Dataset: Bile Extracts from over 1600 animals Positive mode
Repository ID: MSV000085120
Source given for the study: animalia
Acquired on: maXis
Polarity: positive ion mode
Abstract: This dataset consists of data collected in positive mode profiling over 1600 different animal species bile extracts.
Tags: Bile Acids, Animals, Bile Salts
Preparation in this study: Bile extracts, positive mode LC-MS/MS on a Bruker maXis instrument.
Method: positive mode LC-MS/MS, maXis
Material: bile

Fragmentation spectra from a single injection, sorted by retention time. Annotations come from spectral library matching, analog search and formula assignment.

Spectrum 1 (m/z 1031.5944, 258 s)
337.2510 6
462.2659 96
463.2695 29
464.2689 9
480.2753 93
481.2802 29
482.2794 7
498.2870 100
499.2896 30
500.2904 10
516.2982 54
517.3005 16
518.2995 4
1013.5884 4 C52H89N2O13S2+
1014.5837 3
1031.5947 38 C52H91N2O14S2+ (precursor)
Identity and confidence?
The ion is C52H91N2O14S2+.

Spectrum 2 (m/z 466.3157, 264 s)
126.0242 20
147.1154 25
157.1041 23
159.1128 40
161.1349 32
163.1165 20
173.1343 32 C13H17+
175.1154 21
175.1438 29
185.1338 25 C14H17+
199.1477 23 C15H19+
201.1658 24 C15H21+
211.1456 38
227.1470 31
227.1810 35 C17H23+
309.2509 22
319.2452 49 C24H31+
337.2496 100
338.2520 33
355.2637 47 C24H35O2+
412.2869 54 C26H38NO3+
430.2975 34 C26H40NO4+
Annotation?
[M+H]+ of C26H43NO6. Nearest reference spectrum glycohyocholic acid, CC(CCC(=O)NCC(=O)O)C1CCC2C3C(O)C(O)C4CC(O)CCC4(C)C3CCC12C; the fit is partial, so an isomer is as likely.

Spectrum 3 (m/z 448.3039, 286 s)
145.1036 23
147.1192 15
159.1179 38 C12H15+
161.1341 30 C12H17+
171.1176 17 C13H15+
199.1494 26 C15H19+
209.1351 16
211.1502 48 C16H19+
213.1627 28 C16H21+
223.1462 16
225.1689 16
227.1447 16 C16H19O+
229.1536 22
237.1629 26 C18H21+
241.1583 18 C17H21O+
255.1692 17
319.2430 69 C24H31+
320.2466 17
337.2511 100 C24H33O+
338.2563 28
355.2634 56 C24H35O2+
430.2717 16
Annotation?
The ion is C26H42NO5+. Class: Steroids and steroid derivatives.

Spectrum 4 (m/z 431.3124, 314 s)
105.0748 20
133.1024 16 C10H13+
137.0482 22
143.0921 14
145.1066 37
157.0979 18
159.1177 30 C12H15+
171.1124 15
185.1333 20 C14H17+
199.1481 23 C15H19+
213.1632 47 C16H21+
227.1812 23 C17H23+
239.1758 18
241.1950 16 C18H25+
253.1955 17 C19H25+
254.1998 15
255.2122 28 C19H27+
305.2181 20
367.2957 22
368.3008 14
413.3032 100 C27H41O3+
414.3028 27
What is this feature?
The ion is C27H43O4+.

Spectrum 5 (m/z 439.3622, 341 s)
95.0906 6
97.1053 4
112.0923 19
115.0902 10
116.0723 28 C5H10NO2+
121.1056 5
130.0975 11 C5H12N3O+
135.1199 3
141.0671 3 C6H9N2O2+
149.1359 3
158.0940 77
159.0953 7
175.1207 60
176.1210 4
265.2500 4
336.3291 3 C22H42NO+
379.3224 5
380.3115 34
381.3134 12
422.3337 15
423.3381 4
439.3627 100 C24H47N4O3+ (precursor)
What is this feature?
Likely formula C24H46N4O3 ([M+H]+, ion C24H47N4O3+).

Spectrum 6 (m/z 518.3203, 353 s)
104.1100 36
146.9844 30 C4H4O4P+
184.0727 4
313.2709 27
314.2783 6
415.2166 2
459.2455 100 C21H41NaO7P+
460.2472 21
461.2579 3
518.3214 9 C24H50NNaO7P+ (precursor)
Which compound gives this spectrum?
[M+Na]+ of LPC 16:0, C24H50NO7P.

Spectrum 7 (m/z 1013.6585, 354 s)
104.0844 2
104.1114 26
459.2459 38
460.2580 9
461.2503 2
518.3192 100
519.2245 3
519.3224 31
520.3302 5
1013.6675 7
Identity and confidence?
The ion is C48H100N2NaO14P2+. Class: Glycerophospholipids.

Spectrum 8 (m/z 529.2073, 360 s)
105.0353 8
117.0731 9
122.0615 4 C7H8NO+
238.1237 49 C16H16NO+
239.0908 2
239.1270 14
260.1039 15 C16H15NNaO+
292.0924 100 C16H15NNaO3+
293.0946 20
529.2015 13
Annotation?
Level 3: C32H30N2O4 | [M+Na]+ | Asperphenamate or isomer | O=C(NC(COC(=O)C(Cc1ccccc1)NC(=O)c1ccccc1)Cc1ccccc1)c1ccccc1. Belongs to Organic acids and derivatives / Carboxylic acids and derivatives.

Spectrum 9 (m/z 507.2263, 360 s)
105.0371 30
117.0696 11 C9H9+
118.0778 3
122.0636 5
134.0998 2
184.0764 6
224.1055 13 C15H14NO+ (*C(Cc1ccccc1)NC(=O)c1ccccc1)
225.0944 4
238.1232 100 C16H16NO+ (*CC(Cc1ccccc1)NC(=O)c1ccccc1)
239.1283 18
256.1323 9 C16H18NO2+
257.1263 2
445.2672 3
446.2707 3
463.2741 3
Identity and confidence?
[M+H]+ of Asperphenamate (C32H30N2O4); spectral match. O=C(NC(COC(=O)C(Cc1ccccc1)NC(=O)c1ccccc1)Cc1ccccc1)c1ccccc1. Class: Carboxylic acids and derivatives.

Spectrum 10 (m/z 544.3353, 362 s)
104.1105 27
111.1247 2
146.9843 20 C4H4O4P+
164.9985 3
176.9912 2
184.0751 28
339.2189 4
339.2477 6
339.2896 28
340.2906 3
441.1703 2
441.2352 6 C21H39NaO6P+
485.2602 100 C23H43NaO7P+
486.2641 24
487.2747 5
544.3371 7 C26H52NNaO7P+ (precursor)
Identity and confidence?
Likely formula C26H52NO7P ([M+Na]+, ion C26H52NNaO7P+). Class: Glycerophospholipids.

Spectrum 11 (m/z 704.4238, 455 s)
118.0492 4
161.0972 4
184.0331 6
184.0730 100 C5H15NO4P+
226.9562 4
289.2175 6 C19H29O2+
563.4922 8
563.5418 7
644.0811 4
701.4781 4
Best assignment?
Level 4: C39H63NO8P+.

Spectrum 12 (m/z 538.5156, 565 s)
200.9539 6
236.2337 9
252.2687 15 C17H34N+
253.2646 2
256.2636 2
264.2687 100 C18H34N+
265.2710 19
266.2752 3
282.2783 14 C18H36NO+
283.2813 2
What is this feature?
ceramide; Cer 18:1;O2/16:0; C34H67NO3; [M+H]+.
